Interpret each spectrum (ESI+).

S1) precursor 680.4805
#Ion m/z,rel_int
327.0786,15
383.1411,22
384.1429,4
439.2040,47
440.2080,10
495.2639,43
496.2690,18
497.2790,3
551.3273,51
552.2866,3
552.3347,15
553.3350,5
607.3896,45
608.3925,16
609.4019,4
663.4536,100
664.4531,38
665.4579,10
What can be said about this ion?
Composition C42H67NO4P+; not identified further. Confidence 0.94. Retention time: 868 s.
Fragment ions: 383.1411: C22H24O4P+; 439.2040: C26H32O4P+; 495.2639: C30H40O4P+; 551.3273: C34H48O4P+; 607.3896: C38H56O4P+ loss of C4H11N; 609.4019: C38H58O4P+ loss of C4H9N; 663.4536: C42H64O4P+ loss of NH3; 664.4531: C41H63NO4P+ loss of CH4

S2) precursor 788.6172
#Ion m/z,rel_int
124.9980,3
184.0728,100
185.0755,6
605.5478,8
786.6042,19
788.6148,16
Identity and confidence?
[M+H]+ of PC 36:1, C44H86NO8P (rule-based lipid annotation). Sum composition; the individual chains are not resolved. Retention time: 854 s.
Fragment ions: 605.5478: C39H73O4+; 788.6148: precursor

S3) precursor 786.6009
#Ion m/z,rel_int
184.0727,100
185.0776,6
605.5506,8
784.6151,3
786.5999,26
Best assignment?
Level 3: PC 36:2 | C44H84NO8P | [M+H]+. Retention time: 849 s.
Fragment ions: 605.5506: C39H73O4+; 786.5999: precursor

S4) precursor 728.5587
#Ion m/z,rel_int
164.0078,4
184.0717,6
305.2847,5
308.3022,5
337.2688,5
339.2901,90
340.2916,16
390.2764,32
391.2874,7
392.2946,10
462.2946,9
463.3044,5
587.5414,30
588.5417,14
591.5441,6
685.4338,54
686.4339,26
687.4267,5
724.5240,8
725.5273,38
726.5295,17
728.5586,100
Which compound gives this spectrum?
Composition C41H79NO7P+; not identified further. Class: Glycerophospholipids. Confidence 0.99. Retention time: 866 s.
Fragment ions: 305.2847: C21H37O+; 339.2901: C21H39O3+; 462.2946: C23H45NO6P+; 587.5414: C39H71O3+; 591.5441: C35H76O4P+; 728.5586: precursor

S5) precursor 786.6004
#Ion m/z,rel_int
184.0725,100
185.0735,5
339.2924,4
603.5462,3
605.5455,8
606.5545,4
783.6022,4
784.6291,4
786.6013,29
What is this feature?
phosphatidylcholine; PC 36:2; C44H84NO8P; [M+H]+. Retention time: 850 s.

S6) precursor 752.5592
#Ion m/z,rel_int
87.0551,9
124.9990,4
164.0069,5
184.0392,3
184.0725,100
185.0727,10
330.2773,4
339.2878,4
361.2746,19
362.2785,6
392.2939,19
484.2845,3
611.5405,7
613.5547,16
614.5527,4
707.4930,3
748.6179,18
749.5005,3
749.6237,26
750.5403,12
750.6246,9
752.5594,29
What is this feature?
Composition C43H79NO7P+; not identified further. Class: Glycerophospholipids. Confidence 0.93. Retention time: 872 s.
Fragment ions: 330.2773: C22H36NO+; 361.2746: C23H37O3+; 611.5405: C41H71O3+; 613.5547: C41H73O3+; 752.5594: precursor

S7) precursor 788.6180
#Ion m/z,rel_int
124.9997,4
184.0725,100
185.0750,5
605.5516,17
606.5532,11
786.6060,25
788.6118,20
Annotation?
[M+H]+ of PC 36:1, C44H86NO8P (rule-based lipid annotation). Retention time: 864 s.
Fragment ions: 124.9997: C2H6O4P+; 605.5516: C39H73O4+; 606.5532: C35H77NO4P+; 788.6118: precursor

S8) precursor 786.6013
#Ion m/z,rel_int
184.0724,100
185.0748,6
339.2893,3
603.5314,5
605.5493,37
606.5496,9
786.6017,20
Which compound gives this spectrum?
[M+H]+ of PC 36:2, C44H84NO8P (rule-based lipid annotation). Sum composition; the individual chains are not resolved. Retention time: 875 s.
Fragment ions: 603.5314: C39H71O4+; 605.5493: C39H73O4+; 786.6017: precursor

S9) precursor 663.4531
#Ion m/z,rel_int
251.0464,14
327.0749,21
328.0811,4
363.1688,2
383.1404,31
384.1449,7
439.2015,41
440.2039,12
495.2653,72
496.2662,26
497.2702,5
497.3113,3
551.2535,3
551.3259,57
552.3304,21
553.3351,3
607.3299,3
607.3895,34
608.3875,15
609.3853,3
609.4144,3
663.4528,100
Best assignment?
Putatively Tris(2,4-di-tert-butylphenyl)phosphate (C42H63O4P, [M+H]+): CC(C)(C)c1ccc(OP(=O)(Oc2ccc(C(C)(C)C)cc2C(C)(C)C)Oc2ccc(C(C)(C)C)cc2C(C)(C)C)c(C(C)(C)C)c1. Retention time: 869 s.
Fragment ions: 327.0749: C18H16O4P+; 383.1404: C22H24O4P+; 439.2015: C26H32O4P+; 495.2653: C30H40O4P+; 551.3259: C34H48O4P+; 607.3895: C38H56O4P+ loss of C4H8; 663.4528: precursor

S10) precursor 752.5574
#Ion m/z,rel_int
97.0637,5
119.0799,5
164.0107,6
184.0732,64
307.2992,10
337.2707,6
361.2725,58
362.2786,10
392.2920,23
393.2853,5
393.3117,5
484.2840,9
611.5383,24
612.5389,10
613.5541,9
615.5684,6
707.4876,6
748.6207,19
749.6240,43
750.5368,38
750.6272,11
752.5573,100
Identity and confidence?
Composition C43H79NO7P+; not identified further. Confidence 0.90. Retention time: 862 s.
Fragment ions: 97.0637: C6H9O+; 164.0107: C4H7NO4P+; 307.2992: C21H39O+; 337.2707: C21H37O3+; 361.2725: C23H37O3+; 484.2840: C25H43NO6P+; 611.5383: C41H71O3+; 613.5541: C41H73O3+; 615.5684: C41H75O3+; 752.5573: precursor

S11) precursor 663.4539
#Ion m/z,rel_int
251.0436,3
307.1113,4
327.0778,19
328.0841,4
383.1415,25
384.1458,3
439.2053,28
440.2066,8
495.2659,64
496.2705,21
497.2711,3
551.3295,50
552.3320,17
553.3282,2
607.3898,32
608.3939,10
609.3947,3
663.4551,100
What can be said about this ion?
Tris(2,4-di-tert-butylphenyl)phosphate, C42H63O4P, [M+H]+, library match (level 2). SMILES CC(C)(C)c1ccc(OP(=O)(Oc2ccc(C(C)(C)C)cc2C(C)(C)C)Oc2ccc(C(C)(C)C)cc2C(C)(C)C)c(C(C)(C)C)c1. Retention time: 870 s.
Fragment ions: 383.1415: C22H24O4P+; 439.2053: C26H32O4P+; 495.2659: C30H40O4P+; 551.3295: C34H48O4P+; 607.3898: C38H56O4P+ loss of C4H8; 663.4551: precursor

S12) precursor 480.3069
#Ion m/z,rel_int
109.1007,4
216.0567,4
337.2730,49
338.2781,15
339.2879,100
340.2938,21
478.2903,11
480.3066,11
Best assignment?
Lipid: LPE 18:1 (C23H46NO7P, [M+H]+). Retention time: 876 s.
Fragment ions: 337.2730: C21H37O3+; 339.2879: C21H39O3+; 480.3066: precursor

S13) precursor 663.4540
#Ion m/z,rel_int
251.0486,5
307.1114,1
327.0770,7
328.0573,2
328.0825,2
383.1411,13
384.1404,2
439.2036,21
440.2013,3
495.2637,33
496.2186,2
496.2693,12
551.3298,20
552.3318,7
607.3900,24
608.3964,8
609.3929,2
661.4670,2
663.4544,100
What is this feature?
[M+H]+ of Tris(2,4-di-tert-butylphenyl)phosphate (C42H63O4P); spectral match. CC(C)(C)c1ccc(OP(=O)(Oc2ccc(C(C)(C)C)cc2C(C)(C)C)Oc2ccc(C(C)(C)C)cc2C(C)(C)C)c(C(C)(C)C)c1. Retention time: 871 s.
Fragment ions: 383.1411: C22H24O4P+; 439.2036: C26H32O4P+; 495.2637: C30H40O4P+; 551.3298: C34H48O4P+; 607.3900: C38H56O4P+ loss of C4H8; 663.4544: precursor

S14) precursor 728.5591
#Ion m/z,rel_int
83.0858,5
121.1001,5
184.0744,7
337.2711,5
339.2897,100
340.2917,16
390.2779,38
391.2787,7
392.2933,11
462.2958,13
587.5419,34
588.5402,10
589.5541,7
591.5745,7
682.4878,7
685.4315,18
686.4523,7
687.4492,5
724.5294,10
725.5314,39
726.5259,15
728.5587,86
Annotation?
Composition C41H79NO7P+; not identified further. Confidence 0.99. Retention time: 865 s.
Fragment ions: 83.0858: C6H11+; 121.1001: C9H13+; 337.2711: C21H37O3+; 339.2897: C21H39O3+; 462.2958: C23H45NO6P+; 587.5419: C39H71O3+; 589.5541: C39H73O3+; 591.5745: C39H75O3+; 728.5587: precursor

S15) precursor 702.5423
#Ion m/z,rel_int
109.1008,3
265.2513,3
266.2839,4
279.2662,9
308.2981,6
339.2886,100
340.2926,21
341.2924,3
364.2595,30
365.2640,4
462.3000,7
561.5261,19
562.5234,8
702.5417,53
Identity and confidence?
Likely formula C39H76NO7P ([M+H]+, ion C39H77NO7P+). Confidence 0.95. Retention time: 868 s.
Fragment ions: 266.2839: C18H36N+; 279.2662: C19H35O+; 339.2886: C21H39O3+; 462.3000: C23H45NO6P+; 561.5261: C37H69O3+; 702.5417: precursor

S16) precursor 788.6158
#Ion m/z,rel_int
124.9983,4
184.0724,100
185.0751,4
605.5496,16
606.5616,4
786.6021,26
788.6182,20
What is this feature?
phosphatidylcholine; PC 36:1; C44H86NO8P; [M+H]+. Retention time: 860 s.
Fragment ions: 605.5496: C39H73O4+; 788.6182: precursor

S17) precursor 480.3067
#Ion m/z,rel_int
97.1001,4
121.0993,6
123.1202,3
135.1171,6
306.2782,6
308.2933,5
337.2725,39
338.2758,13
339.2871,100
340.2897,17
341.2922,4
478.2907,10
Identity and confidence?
LPE 18:1, C23H46NO7P, [M+H]+; lysophosphatidylethanolamine by its class-specific fragments. Retention time: 875 s.
Fragment ions: 135.1171: C10H15+; 306.2782: C20H36NO+; 308.2933: C20H38NO+; 337.2725: C21H37O3+; 339.2871: C21H39O3+

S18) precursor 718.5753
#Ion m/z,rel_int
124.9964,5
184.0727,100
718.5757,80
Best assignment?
[M+H]+ of PC O-32:1, C40H80NO7P (rule-based lipid annotation). Retention time: 849 s.

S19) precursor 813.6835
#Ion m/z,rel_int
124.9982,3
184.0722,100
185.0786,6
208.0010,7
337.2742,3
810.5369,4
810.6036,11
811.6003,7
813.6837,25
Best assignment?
Likely formula C47H93N2O6P ([M+H]+, ion C47H94N2O6P+). Confidence 0.92. Retention time: 865 s.

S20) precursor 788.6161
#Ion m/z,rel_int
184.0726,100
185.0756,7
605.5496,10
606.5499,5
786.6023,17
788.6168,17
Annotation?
[M+H]+ of PC 36:1, C44H86NO8P (rule-based lipid annotation). Retention time: 856 s.
Fragment ions: 605.5496: C39H73O4+; 788.6168: precursor

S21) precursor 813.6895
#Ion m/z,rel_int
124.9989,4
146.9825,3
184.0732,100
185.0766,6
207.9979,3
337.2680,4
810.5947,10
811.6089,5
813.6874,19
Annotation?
Likely formula C47H93N2O6P ([M+H]+, ion C47H94N2O6P+). Confidence 0.92. Retention time: 849 s.

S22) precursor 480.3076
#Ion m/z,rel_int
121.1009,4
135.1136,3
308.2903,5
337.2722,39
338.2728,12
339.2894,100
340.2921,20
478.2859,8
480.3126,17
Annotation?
Lipid: LPE 18:1 (C23H46NO7P, [M+H]+). Retention time: 877 s.
Fragment ions: 121.1009: C9H13+; 337.2722: C21H37O3+; 339.2894: C21H39O3+; 480.3126: precursor

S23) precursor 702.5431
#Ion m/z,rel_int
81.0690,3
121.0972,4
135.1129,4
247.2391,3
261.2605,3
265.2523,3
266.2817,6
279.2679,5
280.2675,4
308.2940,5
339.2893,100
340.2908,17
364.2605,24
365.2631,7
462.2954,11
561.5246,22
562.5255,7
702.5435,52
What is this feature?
Likely formula C39H76NO7P ([M+H]+, ion C39H77NO7P+). Confidence 0.94. Retention time: 870 s.
Fragment ions: 266.2817: C18H36N+; 279.2679: C19H35O+; 308.2940: C20H38NO+; 339.2893: C21H39O3+; 462.2954: C23H45NO6P+; 561.5246: C37H69O3+; 702.5435: precursor

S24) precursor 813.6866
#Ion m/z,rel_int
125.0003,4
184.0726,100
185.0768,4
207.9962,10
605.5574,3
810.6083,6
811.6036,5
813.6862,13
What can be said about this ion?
Lipid: SM 42:2;O2 (C47H93N2O6P, [M+H]+). Retention time: 867 s.
Fragment ions: 125.0003: C2H6O4P+; 813.6862: precursor

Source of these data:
Sample origin: Homo sapiens
Acquired on: maXis
Study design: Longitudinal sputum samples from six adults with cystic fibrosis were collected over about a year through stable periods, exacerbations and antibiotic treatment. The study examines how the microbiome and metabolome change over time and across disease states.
Extract: ethyl acetate and methanol
Method: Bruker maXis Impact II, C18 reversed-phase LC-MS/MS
Material: sputum
Clinical group: cystic fibrosis
Data set: Longitudinal CF Sputum Samples
Tags: Cystic Fibrosis
